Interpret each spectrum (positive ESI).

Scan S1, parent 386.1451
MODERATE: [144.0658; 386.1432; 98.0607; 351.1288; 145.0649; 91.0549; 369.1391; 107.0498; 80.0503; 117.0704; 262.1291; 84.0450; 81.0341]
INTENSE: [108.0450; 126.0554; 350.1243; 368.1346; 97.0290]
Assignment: C17H24NO9+; most likely C17H23NO9 as [M+H]+. No structure assigned. RT 336 s.
Peak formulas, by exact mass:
  m/z 386.1432 C17H24NO9+ (precursor)
  m/z 350.1243 C17H20NO7+ (2 H2O lost)
  m/z 262.1291 C11H20NO6+
  m/z 145.0649 C10H9O+
  m/z 144.0658 C6H10NO3+
  m/z 126.0554 C6H8NO2+
  m/z 117.0704 C9H9+
  m/z 108.0450 C6H6NO+
  m/z 107.0498 C7H7O+
  m/z 98.0607 C5H8NO+
  m/z 97.0290 C5H5O2+
  m/z 91.0549 C7H7+
  m/z 84.0450 C4H6NO+
  m/z 81.0341 C5H5O+
  m/z 80.0503 C5H6N+

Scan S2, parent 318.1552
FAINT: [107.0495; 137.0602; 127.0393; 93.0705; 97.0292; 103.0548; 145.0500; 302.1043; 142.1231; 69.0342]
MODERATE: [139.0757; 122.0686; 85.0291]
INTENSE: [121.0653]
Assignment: C14H24NO7+; most likely C14H20O7 as [M+NH4]+. No structure assigned. RT 349 s.
Peak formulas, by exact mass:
  m/z 139.0757 C8H11O2+
  m/z 121.0653 C8H9O+
  m/z 85.0291 C4H5O2+

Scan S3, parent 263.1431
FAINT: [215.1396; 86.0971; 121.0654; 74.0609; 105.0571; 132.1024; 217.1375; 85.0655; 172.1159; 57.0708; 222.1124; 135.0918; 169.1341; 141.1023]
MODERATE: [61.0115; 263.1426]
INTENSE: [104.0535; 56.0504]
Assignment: C11H23N2O3S+; most likely C11H22N2O3S as [M+H]+. No structure assigned. RT 343 s.
Candidates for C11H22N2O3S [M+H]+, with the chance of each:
  methionylisoleucine, CCC(C)C(NC(=O)C(N)CCSC)C(=O)O (30%)
  Met-Leu, CSCCC(N)C(=O)NC(CC(C)C)C(=O)O (17%)
  none of these (53%)
Peak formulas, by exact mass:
  m/z 263.1426 C11H23N2O3S+ (precursor)
  m/z 215.1396 C10H19N2O3+ (CH4S lost)
  m/z 132.1024 C6H14NO2+
  m/z 121.0654 C8H9O+
  m/z 104.0535 C4H10NS+
  m/z 86.0971 C5H12N+
  m/z 74.0609 C3H8NO+
  m/z 61.0115 C2H5S+
  m/z 56.0504 C3H6N+

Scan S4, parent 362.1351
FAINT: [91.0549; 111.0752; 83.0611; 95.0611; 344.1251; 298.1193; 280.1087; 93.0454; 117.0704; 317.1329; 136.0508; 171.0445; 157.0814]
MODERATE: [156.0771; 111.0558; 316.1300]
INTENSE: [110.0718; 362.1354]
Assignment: C17H20N3O6+; most likely C17H19N3O6 as [M+H]+. No structure assigned. RT 329 s.
Candidates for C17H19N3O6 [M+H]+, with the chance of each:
  O=C(CC(O)(Cc1ccccc1)C(=O)O)NC(Cc1cnc[nH]1)C(=O)O (in silico) (15%)
  none of these (85%)
Peak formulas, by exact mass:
  m/z 362.1354 C17H20N3O6+ (precursor)
  m/z 344.1251 C17H18N3O5+ (H2O lost)
  m/z 316.1300 C16H18N3O4+ (CH2O2 lost)
  m/z 156.0771 C6H10N3O2+
  m/z 111.0558 C5H7N2O+
  m/z 110.0718 C5H8N3+
  m/z 95.0611 C5H7N2+
  m/z 91.0549 C7H7+
  m/z 83.0611 C4H7N2+

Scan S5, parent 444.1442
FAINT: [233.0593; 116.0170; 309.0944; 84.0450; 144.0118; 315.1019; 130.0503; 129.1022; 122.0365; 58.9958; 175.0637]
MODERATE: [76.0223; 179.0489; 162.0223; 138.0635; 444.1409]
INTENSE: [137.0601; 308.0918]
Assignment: C18H25N3O8S, [M+H]+, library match (level 2). SMILES COc1cc(CNC(CCC(=O)NC(CS)C(=O)NCC(=O)O)C(=O)O)ccc1O. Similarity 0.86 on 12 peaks. RT 336 s.
Peak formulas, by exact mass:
  m/z 444.1409 C18H26N3O8S+ (precursor)
  m/z 308.0918 C10H18N3O6S+ (piece *NC(CCC(=O)NC(CS)C(=O)NCC(=O)O)C(=O)O)
  m/z 179.0489 C5H11N2O3S+ (piece *NC(CS)C(=O)NCC(=O)O)
  m/z 162.0223 C5H8NO3S+ (piece *C(CS)C(=O)NCC(=O)O)
  m/z 144.0118 C5H6NO2S+
  m/z 137.0601 C8H9O2+ (piece *Cc1ccc(O)c(OC)c1)
  m/z 130.0503 C5H8NO3+
  m/z 116.0170 C4H6NOS+
  m/z 84.0450 C4H6NO+
  m/z 76.0223 C2H6NS+
  m/z 58.9958 C2H3S+

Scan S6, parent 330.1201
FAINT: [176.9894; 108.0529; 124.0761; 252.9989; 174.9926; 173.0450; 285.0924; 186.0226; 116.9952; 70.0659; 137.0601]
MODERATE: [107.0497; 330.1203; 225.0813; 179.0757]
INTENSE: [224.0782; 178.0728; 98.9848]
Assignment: Unknown. RT 326 s.

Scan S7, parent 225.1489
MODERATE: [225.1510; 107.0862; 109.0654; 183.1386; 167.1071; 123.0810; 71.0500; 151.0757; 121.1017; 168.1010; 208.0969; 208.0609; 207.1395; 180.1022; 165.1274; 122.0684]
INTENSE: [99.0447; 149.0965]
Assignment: The ion is C13H21O3+. RT 319 s.
Peak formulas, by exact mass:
  m/z 225.1510 C13H21O3+ (precursor)
  m/z 207.1395 C13H19O2+ (H2O lost)
  m/z 183.1386 C11H19O2+ (C2H2O lost)
  m/z 167.1071 C10H15O2+ (C3H6O lost)
  m/z 165.1274 C11H17O+ (C2H4O2 lost)
  m/z 151.0757 C9H11O2+ (C4H10O lost)
  m/z 149.0965 C10H13O+ (C3H8O2 lost)
  m/z 123.0810 C8H11O+
  m/z 121.1017 C9H13+
  m/z 109.0654 C7H9O+
  m/z 107.0862 C8H11+
  m/z 99.0447 C5H7O2+
  m/z 71.0500 C4H7O+

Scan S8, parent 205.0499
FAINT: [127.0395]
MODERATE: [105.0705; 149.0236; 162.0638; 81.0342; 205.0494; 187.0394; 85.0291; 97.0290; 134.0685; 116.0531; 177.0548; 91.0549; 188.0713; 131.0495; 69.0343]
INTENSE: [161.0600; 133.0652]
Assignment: The ion is C11H9O4+. RT 329 s.
Peak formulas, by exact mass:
  m/z 205.0494 C11H9O4+ (precursor)
  m/z 187.0394 C11H7O3+ (H2O lost)
  m/z 177.0548 C10H9O3+ (CO lost)
  m/z 161.0600 C10H9O2+ (CO2 lost)
  m/z 149.0236 C8H5O3+ (C3H4O lost)
  m/z 133.0652 C9H9O+ (C2O3 lost)
  m/z 131.0495 C9H7O+ (C2H2O3 lost)
  m/z 105.0705 C8H9+ (C3O4 lost)
  m/z 97.0290 C5H5O2+
  m/z 91.0549 C7H7+
  m/z 85.0291 C4H5O2+
  m/z 81.0342 C5H5O+
  m/z 69.0343 C4H5O+

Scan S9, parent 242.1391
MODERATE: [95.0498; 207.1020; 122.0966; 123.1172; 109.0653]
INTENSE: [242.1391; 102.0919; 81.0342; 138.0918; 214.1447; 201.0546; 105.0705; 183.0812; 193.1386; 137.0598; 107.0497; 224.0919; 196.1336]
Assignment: The ion is C12H20NO4+. RT 341 s.
Peak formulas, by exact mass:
  m/z 242.1391 C12H20NO4+ (precursor)
  m/z 214.1447 C11H20NO3+ (CO lost)
  m/z 207.1020 C12H15O3+ (H2O + NH3 lost)
  m/z 196.1336 C11H18NO2+ (CH2O2 lost)
  m/z 137.0598 C8H9O2+
  m/z 123.1172 C9H15+
  m/z 109.0653 C7H9O+
  m/z 107.0497 C7H7O+
  m/z 105.0705 C8H9+
  m/z 95.0498 C6H7O+
  m/z 81.0342 C5H5O+

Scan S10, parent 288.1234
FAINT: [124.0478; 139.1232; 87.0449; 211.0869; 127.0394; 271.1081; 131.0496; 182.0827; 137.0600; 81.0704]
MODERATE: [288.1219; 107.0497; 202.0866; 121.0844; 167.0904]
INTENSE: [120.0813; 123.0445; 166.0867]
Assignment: C16H18NO4+; most likely C16H17NO4 as [M+H]+. No structure assigned. RT 323 s.
Peak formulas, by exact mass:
  m/z 288.1219 C16H18NO4+ (precursor)
  m/z 202.0866 C12H12NO2+ (C4H6O2 lost)
  m/z 166.0867 C9H12NO2+
  m/z 123.0445 C7H7O2+
  m/z 120.0813 C8H10N+
  m/z 107.0497 C7H7O+
  m/z 87.0449 C4H7O2+

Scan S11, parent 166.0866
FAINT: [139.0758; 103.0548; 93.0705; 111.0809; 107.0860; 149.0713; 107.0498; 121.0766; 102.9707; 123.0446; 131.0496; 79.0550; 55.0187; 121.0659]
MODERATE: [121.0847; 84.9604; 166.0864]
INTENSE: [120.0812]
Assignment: The ion is C9H12NO2+. RT 326 s.
Peak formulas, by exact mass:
  m/z 166.0864 C9H12NO2+ (precursor)
  m/z 139.0758 C8H11O2+ (HCN lost)
  m/z 120.0812 C8H10N+ (CH2O2 lost)
  m/z 111.0809 C7H11O+ (C2HNO lost)
  m/z 107.0860 C8H11+ (CHNO2 lost)
  m/z 107.0498 C7H7O+ (C2H5NO lost)
  m/z 103.0548 C8H7+ (CH5NO2 lost)
  m/z 93.0705 C7H9+ (C2H3NO2 lost)

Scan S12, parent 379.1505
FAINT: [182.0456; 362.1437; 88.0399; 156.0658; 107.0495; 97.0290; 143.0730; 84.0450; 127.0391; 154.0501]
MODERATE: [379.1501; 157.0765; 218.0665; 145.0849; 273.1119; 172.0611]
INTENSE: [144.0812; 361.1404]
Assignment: C18H23N2O7+; most likely C18H22N2O7 as [M+H]+. No structure assigned. RT 338 s.
Candidates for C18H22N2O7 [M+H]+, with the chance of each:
  O=C(CN1Cc2[nH]c3ccccc3c2CC1C(=O)O)C(O)C(O)C(O)CO (in silico) (6%)
  O=C(O)C1Cc2c([nH]c3ccccc23)CN1CC1(O)OC(CO)C(O)C1O (in silico) (4%)
  none of these (90%)
Peak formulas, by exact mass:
  m/z 379.1501 C18H23N2O7+ (precursor)
  m/z 361.1404 C18H21N2O6+ (H2O lost)
  m/z 218.0665 C8H12NO6+
  m/z 182.0456 C8H8NO4+
  m/z 172.0611 C7H10NO4+
  m/z 157.0765 C10H9N2+
  m/z 156.0658 C7H10NO3+
  m/z 154.0501 C7H8NO3+
  m/z 144.0812 C10H10N+
  m/z 127.0391 C6H7O3+
  m/z 107.0495 C7H7O+
  m/z 97.0290 C5H5O2+
  m/z 88.0399 C3H6NO2+
  m/z 84.0450 C4H6NO+

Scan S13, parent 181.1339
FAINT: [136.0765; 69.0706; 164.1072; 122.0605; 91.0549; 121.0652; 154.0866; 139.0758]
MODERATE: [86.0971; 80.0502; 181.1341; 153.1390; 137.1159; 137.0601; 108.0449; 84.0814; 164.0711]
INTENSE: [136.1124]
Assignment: The ion is C10H17N2O+. RT 348 s.
Peak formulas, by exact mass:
  m/z 181.1341 C10H17N2O+ (precursor)
  m/z 164.1072 C10H14NO+ (NH3 lost)
  m/z 153.1390 C9H17N2+ (CO lost)
  m/z 136.1124 C9H14N+ (CH3NO lost)
  m/z 136.0765 C8H10NO+ (C2H7N lost)
  m/z 122.0605 C7H8NO+ (C3H9N lost)
  m/z 121.0652 C8H9O+ (C2H8N2 lost)
  m/z 108.0449 C6H6NO+ (C4H11N lost)
  m/z 91.0549 C7H7+ (C3H10N2O lost)
  m/z 86.0971 C5H12N+ (C5H5NO lost)
  m/z 84.0814 C5H10N+ (C5H7NO lost)
  m/z 80.0502 C5H6N+
  m/z 69.0706 C5H9+

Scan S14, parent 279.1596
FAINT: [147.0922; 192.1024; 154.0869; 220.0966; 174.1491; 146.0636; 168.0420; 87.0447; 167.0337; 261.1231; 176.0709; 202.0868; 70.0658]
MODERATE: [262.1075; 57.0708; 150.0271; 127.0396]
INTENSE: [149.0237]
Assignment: C16H23O4+; most likely C16H22O4 as [M+H]+. No structure assigned. RT 348 s.
Candidates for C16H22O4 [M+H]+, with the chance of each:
  Dibutyl phthalate, CCCCOC(=O)c1ccccc1C(=O)OCCCC (30%)
  Octyl hydrogen phthalate, CCCCCCCCOC(=O)c1ccccc1C(=O)O (7%)
  Diisobutyl phthalate, CC(C)COC(=O)c1ccccc1C(=O)OCC(C)C (6%)
  Butyl isobutyl phthalate, CCCCOC(=O)c1ccccc1C(=O)OCC(C)C (4%)
  none of these (53%)
Peak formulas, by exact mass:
  m/z 149.0237 C8H5O3+
  m/z 127.0396 C6H7O3+
  m/z 57.0708 C4H9+

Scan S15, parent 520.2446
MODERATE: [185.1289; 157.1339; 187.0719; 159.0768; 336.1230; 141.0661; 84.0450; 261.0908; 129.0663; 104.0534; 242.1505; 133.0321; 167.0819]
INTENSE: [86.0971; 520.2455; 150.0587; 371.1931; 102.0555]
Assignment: C21H38N5O8S+; most likely C21H37N5O8S as [M+H]+. No structure assigned. Likely class: Polypeptides. RT 332 s.
Peak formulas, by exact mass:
  m/z 520.2455 C21H38N5O8S+ (precursor)
  m/z 242.1505 C11H20N3O3+
  m/z 187.0719 C7H11N2O4+
  m/z 185.1289 C9H17N2O2+
  m/z 167.0819 C8H11N2O2+
  m/z 159.0768 C6H11N2O3+
  m/z 157.1339 C8H17N2O+
  m/z 150.0587 C5H12NO2S+
  m/z 141.0661 C6H9N2O2+
  m/z 133.0321 C5H9O2S+
  m/z 129.0663 C5H9N2O2+
  m/z 104.0534 C4H10NS+
  m/z 102.0555 C4H8NO2+
  m/z 86.0971 C5H12N+
  m/z 84.0450 C4H6NO+

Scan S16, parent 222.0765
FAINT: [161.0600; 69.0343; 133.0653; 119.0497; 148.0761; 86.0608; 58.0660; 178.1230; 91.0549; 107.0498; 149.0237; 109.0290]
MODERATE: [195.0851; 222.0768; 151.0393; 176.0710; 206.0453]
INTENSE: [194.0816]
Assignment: C11H12NO4+; most likely C11H11NO4 as [M+H]+. No structure assigned. RT 336 s.
Peak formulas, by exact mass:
  m/z 222.0768 C11H12NO4+ (precursor)
  m/z 206.0453 C10H8NO4+ (CH4 lost)
  m/z 194.0816 C10H12NO3+ (CO lost)
  m/z 176.0710 C10H10NO2+ (CH2O2 lost)
  m/z 161.0600 C10H9O2+ (CH3NO2 lost)
  m/z 151.0393 C8H7O3+ (C3H5NO lost)
  m/z 148.0761 C9H10NO+ (C2H2O3 lost)
  m/z 133.0653 C9H9O+ (C2H3NO3 lost)
  m/z 119.0497 C8H7O+
  m/z 69.0343 C4H5O+

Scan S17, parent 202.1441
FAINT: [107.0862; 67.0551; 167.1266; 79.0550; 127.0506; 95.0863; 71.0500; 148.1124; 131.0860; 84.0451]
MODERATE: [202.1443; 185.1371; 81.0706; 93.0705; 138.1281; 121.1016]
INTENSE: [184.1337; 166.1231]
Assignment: C10H20NO3+; most likely C10H19NO3 as [M+H]+. No structure assigned. RT 348 s.
Candidates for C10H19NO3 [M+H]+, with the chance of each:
  10-amino-9-oxodecanoic acid, NCC(=O)CCCCCCCC(=O)O (10%)
  none of these (90%)
Peak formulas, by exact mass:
  m/z 202.1443 C10H20NO3+ (precursor)
  m/z 184.1337 C10H18NO2+ (H2O lost)
  m/z 166.1231 C10H16NO+ (2 H2O lost)
  m/z 148.1124 C10H14N+ (3 H2O lost)
  m/z 138.1281 C9H16N+ (CH2O2 + H2O lost)
  m/z 131.0860 C10H11+ (H9NO3 lost)
  m/z 121.1016 C9H13+ (CH7NO3 lost)
  m/z 107.0862 C8H11+ (C2H9NO3 lost)
  m/z 95.0863 C7H11+
  m/z 93.0705 C7H9+
  m/z 81.0706 C6H9+
  m/z 79.0550 C6H7+
  m/z 71.0500 C4H7O+
  m/z 67.0551 C5H7+

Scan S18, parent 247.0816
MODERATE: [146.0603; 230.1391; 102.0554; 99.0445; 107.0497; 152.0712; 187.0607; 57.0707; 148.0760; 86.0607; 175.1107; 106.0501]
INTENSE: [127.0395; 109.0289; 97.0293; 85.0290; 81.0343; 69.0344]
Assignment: The ion is C10H15O7+. RT 341 s.
Peak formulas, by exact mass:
  m/z 187.0607 C8H11O5+ (C2H4O2 lost)
  m/z 127.0395 C6H7O3+
  m/z 109.0289 C6H5O2+
  m/z 107.0497 C7H7O+
  m/z 99.0445 C5H7O2+
  m/z 97.0293 C5H5O2+
  m/z 85.0290 C4H5O2+
  m/z 81.0343 C5H5O+
  m/z 69.0344 C4H5O+
  m/z 57.0707 C4H9+

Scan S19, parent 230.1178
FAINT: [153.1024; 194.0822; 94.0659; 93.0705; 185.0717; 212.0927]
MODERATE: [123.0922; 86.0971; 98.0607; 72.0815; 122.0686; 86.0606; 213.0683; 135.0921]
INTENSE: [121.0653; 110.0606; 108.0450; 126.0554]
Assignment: C14H16NO2+; most likely C14H15NO2 as [M+H]+. No structure assigned. RT 320 s.
Peak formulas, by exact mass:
  m/z 126.0554 C6H8NO2+
  m/z 121.0653 C8H9O+
  m/z 110.0606 C6H8NO+
  m/z 108.0450 C6H6NO+
  m/z 98.0607 C5H8NO+
  m/z 94.0659 C6H8N+
  m/z 93.0705 C7H9+
  m/z 86.0606 C4H8NO+
  m/z 72.0815 C4H10N+

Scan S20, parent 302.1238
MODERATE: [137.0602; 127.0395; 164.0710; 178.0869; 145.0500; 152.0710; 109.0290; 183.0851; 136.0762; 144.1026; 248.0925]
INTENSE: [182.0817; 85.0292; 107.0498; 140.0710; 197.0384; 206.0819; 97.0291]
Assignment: C13H20NO7+; most likely C13H19NO7 as [M+H]+. No structure assigned. RT 334 s.
Candidates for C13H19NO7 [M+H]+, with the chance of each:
  CCC1=C(C)C(=O)N(C2OC(CO)C(O)C(O)C2O)C1=O (15%)
  none of these (85%)
Peak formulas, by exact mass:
  m/z 248.0925 C13H14NO4+ (3 H2O lost)
  m/z 206.0819 C11H12NO3+ (C2H8O4 lost)
  m/z 182.0817 C9H12NO3+
  m/z 178.0869 C10H12NO2+
  m/z 164.0710 C9H10NO2+
  m/z 152.0710 C8H10NO2+
  m/z 145.0500 C6H9O4+
  m/z 144.1026 C7H14NO2+
  m/z 140.0710 C7H10NO2+
  m/z 137.0602 C8H9O2+
  m/z 136.0762 C8H10NO+
  m/z 127.0395 C6H7O3+
  m/z 109.0290 C6H5O2+
  m/z 107.0498 C7H7O+
  m/z 97.0291 C5H5O2+
  m/z 85.0292 C4H5O2+

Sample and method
Organism: Cyrtopodium glutiniferum
Acquired on: Q Exactive Plus
Preparation in this study: Orchid extracts analysed on a Q Exactive Plus mass spectrometer.
Study: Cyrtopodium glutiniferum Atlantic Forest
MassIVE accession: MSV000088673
